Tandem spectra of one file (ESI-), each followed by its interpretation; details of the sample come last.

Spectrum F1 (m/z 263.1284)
65.038 | 12%
79.054 | 27%
105.070 | 4%
219.138 | 100% [C14H19O2- (CO2 lost)]
-> C15H19O4-; most likely C15H20O4 as [M-H]-. No structure assigned.

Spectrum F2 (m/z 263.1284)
219.138 | 100% [C14H19O2- (CO2 lost)]
-> Ion formula C15H19O4-; adduct and structure open.
Possible structures for C15H20O4 [M-H]- (probability): Gamma-CEHC, Cc1c(O)cc2c(c1C)OC(C)(CCC(=O)O)CC2: 0.43; other: 0.57

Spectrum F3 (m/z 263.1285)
85.926 | 5%
85.993 | 5%
158.076 | 5%
219.138 | 100% [C14H19O2- (CO2 lost)]
-> Ion formula C15H19O4-; adduct and structure open.
Possible structures for C15H20O4 [M-H]- (probability): Gamma-CEHC, Cc1c(O)cc2c(c1C)OC(C)(CCC(=O)O)CC2: 0.43; other: 0.57
